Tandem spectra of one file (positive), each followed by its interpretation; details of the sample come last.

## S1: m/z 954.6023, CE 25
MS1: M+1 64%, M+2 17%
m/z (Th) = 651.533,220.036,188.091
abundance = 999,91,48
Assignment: The ion is C49H90NNaO13P+. Another ion of the same compound would help confirm this. (p = 0.95). RT 566 s.
Assigned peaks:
  188.091: C8H14NO4+

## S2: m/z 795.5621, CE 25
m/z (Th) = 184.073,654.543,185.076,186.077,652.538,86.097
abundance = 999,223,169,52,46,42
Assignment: The ion is C44H80N2O8P+. Another ion of the same compound would help confirm this. (p = 0.91). RT 572 s.
Assigned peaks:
  86.097: C5H12N+
  184.073: C5H15NO4P+

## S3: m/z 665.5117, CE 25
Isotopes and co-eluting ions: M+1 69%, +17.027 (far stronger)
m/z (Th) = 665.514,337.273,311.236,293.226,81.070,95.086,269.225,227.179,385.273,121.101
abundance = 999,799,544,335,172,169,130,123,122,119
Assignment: Ion formula probably C43H69O5+. RT 576 s.
Assigned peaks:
  81.070: C6H9+
  95.086: C7H11+
  121.101: C9H13+
  227.179: C17H23+
  311.236: C22H31O+
  337.273: C21H37O3+
  385.273: C25H37O3+
  665.514: C43H69O5+ precursor

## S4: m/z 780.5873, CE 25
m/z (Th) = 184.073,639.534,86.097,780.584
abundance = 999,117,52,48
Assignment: The ion is C45H83NO7P+. Class: Glycerophospholipids. (p = 0.99). RT 583 s.
Assigned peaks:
  86.097: C5H12N+
  184.073: C5H15NO4P+
  780.584: C45H83NO7P+ precursor

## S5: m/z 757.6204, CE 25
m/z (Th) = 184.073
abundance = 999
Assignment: Level 3: SM 38:2;O2 | C43H85N2O6P | [M+H]+. RT 585 s.
Assigned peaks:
  184.073: C5H15NO4P+

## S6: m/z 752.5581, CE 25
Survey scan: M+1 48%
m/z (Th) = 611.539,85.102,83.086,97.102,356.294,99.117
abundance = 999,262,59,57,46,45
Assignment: The ion is C43H79NO7P+. Class: Glycerophospholipids. (p = 0.99). RT 585 s.
Assigned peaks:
  83.086: C6H11+
  85.102: C6H13+
  97.102: C7H13+
  99.117: C7H15+
  356.294: C24H38NO+
  611.539: C41H71O3+

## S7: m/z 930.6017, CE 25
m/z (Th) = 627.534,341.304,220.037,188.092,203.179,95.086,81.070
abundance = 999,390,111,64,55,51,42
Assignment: C49H89NO13P+; most likely C49H88NO13P as [M+H]+. No structure assigned. Class: Glycerophospholipids. (p = 0.97). RT 589 s.
Assigned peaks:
  81.070: C6H9+
  95.086: C7H11+
  188.092: C8H14NO4+
  220.037: C7H11NO5P+
  627.534: C41H71O4+
Structure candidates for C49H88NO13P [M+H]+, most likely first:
  CCCCCC=CCC=CCC=CCC=CCCCC(=O)OC(COC(=O)CCCCCCCCCCCCCCCCC)COP(=O)(O)OCCNCC1(O)OCC(O)C(O)C1O (48%)
  other (52%)

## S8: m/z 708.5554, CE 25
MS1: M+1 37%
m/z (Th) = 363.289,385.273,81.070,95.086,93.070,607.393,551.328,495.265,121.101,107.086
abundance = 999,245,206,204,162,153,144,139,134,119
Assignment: Lipid: DG 20:3_22:6 (C45H70O5, [M+NH4]+). RT 593 s.
Assigned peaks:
  81.070: C6H9+
  93.070: C7H9+
  95.086: C7H11+
  107.086: C8H11+
  121.101: C9H13+
  363.289: C23H39O3+
  385.273: C25H37O3+

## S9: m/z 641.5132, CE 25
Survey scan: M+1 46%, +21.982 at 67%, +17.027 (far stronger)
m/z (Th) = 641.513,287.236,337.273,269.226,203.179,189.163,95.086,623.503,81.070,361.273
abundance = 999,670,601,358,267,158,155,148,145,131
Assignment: C41H69O5+; most likely C41H68O5 as [M+H]+. No structure assigned. (p = 0.94). RT 595 s.
Assigned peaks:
  81.070: C6H9+
  95.086: C7H11+
  189.163: C14H21+
  203.179: C15H23+
  269.226: C20H29+
  287.236: C20H31O+
  337.273: C21H37O3+
  361.273: C23H37O3+
  623.503: C41H67O4+ loss of H2O
  641.513: C41H69O5+ precursor

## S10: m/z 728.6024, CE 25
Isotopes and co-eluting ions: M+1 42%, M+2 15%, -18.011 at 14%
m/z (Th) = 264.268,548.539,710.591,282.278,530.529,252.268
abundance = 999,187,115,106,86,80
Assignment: Lipid: HexCer 18:1;O2/18:0 (C42H81NO8, [M+H]+). RT 602 s.
Assigned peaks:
  252.268: C17H34N+
  530.529: C36H68NO+
  548.539: C36H70NO2+
  710.591: C42H80NO7+ loss of H2O

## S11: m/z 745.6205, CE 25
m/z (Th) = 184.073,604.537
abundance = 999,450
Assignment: C42H86N2O6P+; most likely C42H85N2O6P as [M+H]+. No structure assigned. Class: Sphingolipids. (p = 0.92). RT 611 s.
Assigned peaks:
  184.073: C5H15NO4P+

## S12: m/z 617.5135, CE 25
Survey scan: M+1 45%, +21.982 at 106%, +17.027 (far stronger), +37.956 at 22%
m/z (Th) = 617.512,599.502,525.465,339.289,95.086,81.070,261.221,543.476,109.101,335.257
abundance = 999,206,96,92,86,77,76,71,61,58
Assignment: Ion formula probably C39H69O5+. (p = 0.70). RT 611 s.
Assigned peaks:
  81.070: C6H9+
  95.086: C7H11+
  109.101: C8H13+
  261.221: C18H29O+
  339.289: C21H39O3+
  525.465: C36H61O2+ loss of C3H8O3
  543.476: C36H63O3+ loss of C3H6O2
  599.502: C39H67O4+ loss of H2O
  617.512: C39H69O5+ precursor

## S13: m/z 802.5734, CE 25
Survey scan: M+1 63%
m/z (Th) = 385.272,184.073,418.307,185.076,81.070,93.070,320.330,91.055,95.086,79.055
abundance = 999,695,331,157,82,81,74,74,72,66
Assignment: The ion is C47H81NO7P+. Class: Glycerophospholipids. (p = 0.96). RT 620 s.
Assigned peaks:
  79.055: C6H7+
  81.070: C6H9+
  91.055: C7H7+
  93.070: C7H9+
  95.086: C7H11+
  184.073: C5H15NO4P+
  320.330: C22H42N+
  385.272: C18H42O6P+
  418.307: C26H42O4+•

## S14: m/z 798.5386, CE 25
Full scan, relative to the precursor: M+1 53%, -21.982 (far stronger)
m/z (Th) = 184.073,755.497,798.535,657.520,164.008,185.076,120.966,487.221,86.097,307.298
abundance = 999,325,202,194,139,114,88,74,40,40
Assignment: The ion is C42H82KNO8P+. Class: Glycerophospholipids. Another ion of the same compound would help confirm this. (p = 0.97). RT 620 s.
Assigned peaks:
  86.097: C5H12N+
  755.497: C40H77KO8P+ loss of C2H5N
  798.535: C42H82KNO8P+ precursor

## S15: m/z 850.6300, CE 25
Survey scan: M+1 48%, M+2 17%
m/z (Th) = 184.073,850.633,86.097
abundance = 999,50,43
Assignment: C49H89NO8P+; most likely C49H88NO8P as [M+H]+. No structure assigned. Class: Glycerophospholipids. (p = 0.96). RT 624 s.
Assigned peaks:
  86.097: C5H12N+
  184.073: C5H15NO4P+
  850.633: C49H89NO8P+ precursor

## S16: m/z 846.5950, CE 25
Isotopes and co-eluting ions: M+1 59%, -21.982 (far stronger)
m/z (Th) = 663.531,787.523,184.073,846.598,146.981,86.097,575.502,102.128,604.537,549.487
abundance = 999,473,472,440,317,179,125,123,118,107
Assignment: Ion formula probably C47H86NNaO8P+. RT 624 s.
Assigned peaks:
  86.097: C5H12N+
  102.128: C6H16N+
  146.981: C2H5NaO4P+
  787.523: C44H77NaO8P+ loss of C3H9N
  846.598: C47H86NNaO8P+ precursor

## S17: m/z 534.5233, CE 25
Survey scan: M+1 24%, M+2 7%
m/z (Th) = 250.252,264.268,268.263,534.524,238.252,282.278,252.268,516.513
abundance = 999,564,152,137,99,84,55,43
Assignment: The ion is C35H68NO2+. Class: Sphingolipids. (p = 1.00). RT 629 s.
Assigned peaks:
  238.252: C16H32N+
  250.252: C17H32N+
  252.268: C17H34N+
  264.268: C18H34N+
  268.263: C17H34NO+
  282.278: C18H36NO+
  516.513: C35H66NO+ loss of H2O
  534.524: C35H68NO2+ precursor

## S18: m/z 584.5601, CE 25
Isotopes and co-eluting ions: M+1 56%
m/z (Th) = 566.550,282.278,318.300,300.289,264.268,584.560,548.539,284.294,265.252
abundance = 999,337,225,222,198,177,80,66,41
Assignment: Cer 36:0;O3, C36H73NO4, [M+H]+ (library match). Compound class: ceramide. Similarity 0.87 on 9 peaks. RT 631 s.
Assigned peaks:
  264.268: C18H34N+
  265.252: C18H33O+
  282.278: C18H36NO+
  300.289: C18H38NO2+
  318.300: C18H40NO3+
  548.539: C36H70NO2+ loss of 2 H2O
  566.550: C36H72NO3+ loss of H2O
  584.560: C36H74NO4+ precursor

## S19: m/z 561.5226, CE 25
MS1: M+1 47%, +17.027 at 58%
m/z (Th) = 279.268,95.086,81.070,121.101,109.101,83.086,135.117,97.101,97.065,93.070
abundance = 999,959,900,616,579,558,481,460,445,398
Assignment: Ion formula probably C37H69O3+. (p = 0.87). RT 639 s.
Assigned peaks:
  81.070: C6H9+
  83.086: C6H11+
  93.070: C7H9+
  95.086: C7H11+
  97.065: C6H9O+
  97.101: C7H13+
  109.101: C8H13+
  121.101: C9H13+
  135.117: C10H15+
  279.268: C19H35O+

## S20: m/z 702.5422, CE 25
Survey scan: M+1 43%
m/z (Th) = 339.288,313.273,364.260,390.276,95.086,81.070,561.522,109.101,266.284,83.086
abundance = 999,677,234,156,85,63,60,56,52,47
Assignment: C39H77NO7P+; most likely C39H76NO7P as [M+H]+. No structure assigned. Class: Glycerophospholipids. (p = 0.98). RT 640 s.
Assigned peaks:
  81.070: C6H9+
  83.086: C6H11+
  95.086: C7H11+
  109.101: C8H13+
  266.284: C18H36N+
  339.288: C21H39O3+
  364.260: C22H36O4+•
  390.276: C20H41NO4P+

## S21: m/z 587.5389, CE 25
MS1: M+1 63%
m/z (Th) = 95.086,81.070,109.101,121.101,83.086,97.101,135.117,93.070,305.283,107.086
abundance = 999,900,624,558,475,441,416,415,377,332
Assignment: Ion formula probably C39H71O3+. (p = 0.53). RT 644 s.
Assigned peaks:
  81.070: C6H9+
  83.086: C6H11+
  93.070: C7H9+
  95.086: C7H11+
  97.101: C7H13+
  107.086: C8H11+
  109.101: C8H13+
  121.101: C9H13+
  135.117: C10H15+
  305.283: C21H37O+

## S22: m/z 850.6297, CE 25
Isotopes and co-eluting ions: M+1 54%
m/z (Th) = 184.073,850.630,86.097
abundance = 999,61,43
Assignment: C49H89NO8P+; most likely C49H88NO8P as [M+H]+. No structure assigned. Class: Glycerophospholipids. (p = 0.96). RT 645 s.
Assigned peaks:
  86.097: C5H12N+
  184.073: C5H15NO4P+
  850.630: C49H89NO8P+ precursor

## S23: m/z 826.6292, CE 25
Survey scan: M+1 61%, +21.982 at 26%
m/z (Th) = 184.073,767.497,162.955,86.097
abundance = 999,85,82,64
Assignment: The ion is C47H89NO8P+. Class: Glycerophospholipids. (p = 0.91). RT 648 s.
Assigned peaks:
  86.097: C5H12N+
  184.073: C5H15NO4P+

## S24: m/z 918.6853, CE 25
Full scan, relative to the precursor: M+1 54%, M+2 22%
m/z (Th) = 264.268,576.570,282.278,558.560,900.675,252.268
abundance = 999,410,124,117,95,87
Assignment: C50H96NO13+; most likely C50H95NO13 as [M+H]+. No structure assigned. Class: Sphingolipids. (p = 0.99). RT 648 s.
Assigned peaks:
  252.268: C17H34N+
  264.268: C18H34N+
  282.278: C18H36NO+
  558.560: C38H72NO+
  576.570: C38H74NO2+
  900.675: C50H94NO12+ loss of H2O

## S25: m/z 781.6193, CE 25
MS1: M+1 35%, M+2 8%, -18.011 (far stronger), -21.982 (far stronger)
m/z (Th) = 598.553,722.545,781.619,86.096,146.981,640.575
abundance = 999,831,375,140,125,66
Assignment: C43H87N2NaO6P+; most likely C43H87N2O6P as [M+Na]+. No structure assigned. Class: Sphingolipids. (p = 0.96). RT 649 s.
Assigned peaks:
  86.096: C5H12N+
  146.981: C2H5NaO4P+
  598.553: C38H73NNaO2+
  722.545: C40H78NNaO6P+ loss of C3H9N
  781.619: C43H87N2NaO6P+ precursor

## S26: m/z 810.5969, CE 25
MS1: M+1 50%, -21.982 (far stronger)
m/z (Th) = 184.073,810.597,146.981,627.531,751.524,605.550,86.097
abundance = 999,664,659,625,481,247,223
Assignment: The ion is C44H86NNaO8P+. Class: Glycerophospholipids. (p = 0.95). RT 649 s.
Assigned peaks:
  86.097: C5H12N+
  146.981: C2H5NaO4P+
  627.531: C39H72NaO4+
  751.524: C41H77NaO8P+ loss of C3H9N
  810.597: C44H86NNaO8P+ precursor

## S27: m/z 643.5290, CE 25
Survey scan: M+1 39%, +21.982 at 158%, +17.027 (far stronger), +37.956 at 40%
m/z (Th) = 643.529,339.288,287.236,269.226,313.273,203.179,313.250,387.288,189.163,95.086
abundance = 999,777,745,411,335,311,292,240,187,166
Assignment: C41H71O5+; most likely C41H70O5 as [M+H]+. No structure assigned. Class: Glycerolipids. (p = 0.98). RT 650 s.
Assigned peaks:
  95.086: C7H11+
  189.163: C14H21+
  203.179: C15H23+
  269.226: C20H29+
  287.236: C20H31O+
  313.273: C19H37O3+
  339.288: C21H39O3+
  643.529: C41H71O5+ precursor

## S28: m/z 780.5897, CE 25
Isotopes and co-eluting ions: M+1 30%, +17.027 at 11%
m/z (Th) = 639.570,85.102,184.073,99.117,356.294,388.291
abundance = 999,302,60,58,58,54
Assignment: The ion is C45H83NO7P+. Class: Glycerophospholipids. (p = 0.98). RT 650 s.
Assigned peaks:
  85.102: C6H13+
  99.117: C7H15+
  184.073: C5H15NO4P+
  356.294: C24H38NO+
  639.570: C43H75O3+

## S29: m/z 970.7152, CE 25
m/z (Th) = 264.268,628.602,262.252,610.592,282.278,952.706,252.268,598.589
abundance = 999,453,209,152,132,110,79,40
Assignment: C54H100NO13+; most likely C54H99NO13 as [M+H]+. No structure assigned. Class: Sphingolipids. (p = 0.97). RT 655 s.
Assigned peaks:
  252.268: C17H34N+
  262.252: C18H32N+
  264.268: C18H34N+
  610.592: C42H76NO+
  628.602: C42H78NO2+

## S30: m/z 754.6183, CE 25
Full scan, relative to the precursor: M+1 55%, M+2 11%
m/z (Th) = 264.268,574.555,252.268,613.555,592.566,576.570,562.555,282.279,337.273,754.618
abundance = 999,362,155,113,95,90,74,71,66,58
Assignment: Head-group and chain ions give hexosylceramide: HexCer 18:1;O2/20:1, C44H83NO8, [M+H]+. Double-bond positions are not determined. RT 655 s.
Assigned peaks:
  252.268: C17H34N+
  264.268: C18H34N+
  282.279: C18H36NO+
  337.273: C21H37O3+
  562.555: C37H72NO2+
  574.555: C38H72NO2+
  576.570: C38H74NO2+
  592.566: C38H74NO3+
  613.555: C41H73O3+
  754.618: C44H84NO8+ precursor

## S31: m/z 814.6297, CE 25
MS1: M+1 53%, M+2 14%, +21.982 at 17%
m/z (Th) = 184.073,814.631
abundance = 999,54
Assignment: Lipid: PC 38:2 (C46H88NO8P, [M+H]+). RT 656 s.
Assigned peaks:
  184.073: C5H15NO4P+
  814.631: C46H89NO8P+ precursor

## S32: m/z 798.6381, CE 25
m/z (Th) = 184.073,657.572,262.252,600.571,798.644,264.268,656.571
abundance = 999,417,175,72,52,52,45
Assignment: C46H89NO7P+; most likely C46H88NO7P as [M+H]+. No structure assigned. Class: Glycerophospholipids. (p = 0.94). RT 662 s.
Assigned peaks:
  184.073: C5H15NO4P+
  262.252: C18H32N+
  264.268: C18H34N+
  600.571: C40H74NO2+
  798.644: C46H89NO7P+ precursor

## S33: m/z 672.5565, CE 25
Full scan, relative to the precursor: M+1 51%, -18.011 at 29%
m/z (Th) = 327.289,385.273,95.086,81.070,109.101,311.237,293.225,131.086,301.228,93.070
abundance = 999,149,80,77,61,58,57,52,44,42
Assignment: [M+NH4]+ of DG 17:0_22:6, C42H70O5 (rule-based lipid annotation). Chain lengths come from the fragments; sn-positions and double-bond positions are open. RT 663 s.
Assigned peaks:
  81.070: C6H9+
  93.070: C7H9+
  95.086: C7H11+
  109.101: C8H13+
  131.086: C10H11+
  311.237: C22H31O+
  327.289: C20H39O3+
  385.273: C25H37O3+

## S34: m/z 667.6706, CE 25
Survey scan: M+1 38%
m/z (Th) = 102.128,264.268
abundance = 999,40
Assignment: Formula only (level 4): C42H86N2O3, [M+H]+. RT 664 s.
Assigned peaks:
  102.128: C6H16N+
  264.268: C18H34N+

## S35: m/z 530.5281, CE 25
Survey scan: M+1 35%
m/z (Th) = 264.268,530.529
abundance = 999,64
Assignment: The ion is C36H68NO+. (p = 0.98). RT 664 s.
Assigned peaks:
  264.268: C18H34N+
  530.529: C36H68NO+ precursor

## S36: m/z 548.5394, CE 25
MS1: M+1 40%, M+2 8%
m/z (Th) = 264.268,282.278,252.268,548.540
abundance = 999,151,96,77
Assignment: The ion is C36H70NO2+. Class: Sphingolipids. (p = 1.00). RT 664 s.
Assigned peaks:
  252.268: C17H34N+
  264.268: C18H34N+
  282.278: C18H36NO+
  548.540: C36H70NO2+ precursor

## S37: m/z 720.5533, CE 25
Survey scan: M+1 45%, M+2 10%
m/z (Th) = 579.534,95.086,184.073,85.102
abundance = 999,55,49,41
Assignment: PE 34:0, C39H78NO8P, [M+H]+; phosphatidylethanolamine by its class-specific fragments. RT 665 s.
Assigned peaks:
  85.102: C6H13+
  95.086: C7H11+
  579.534: C37H71O4+

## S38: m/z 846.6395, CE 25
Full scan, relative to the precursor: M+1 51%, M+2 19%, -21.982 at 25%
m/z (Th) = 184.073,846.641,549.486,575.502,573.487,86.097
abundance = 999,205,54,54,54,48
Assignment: Lipid: PC O-42:7 (C50H88NO7P, [M+H]+). RT 667 s.
Assigned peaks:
  86.097: C5H12N+
  184.073: C5H15NO4P+
  573.487: C37H65O4+
  575.502: C37H67O4+
  846.641: C50H89NO7P+ precursor

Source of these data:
Organism or sample type: Mus musculus
MS platform: Thermo Q Exactive Plus Orbitrap
Time: 3 h NAC
Material: liver
Genotype: wild type
Treatment: 24 h fasting then N-acetylcysteine
Method: positive mode, reversed phase C18
Sample: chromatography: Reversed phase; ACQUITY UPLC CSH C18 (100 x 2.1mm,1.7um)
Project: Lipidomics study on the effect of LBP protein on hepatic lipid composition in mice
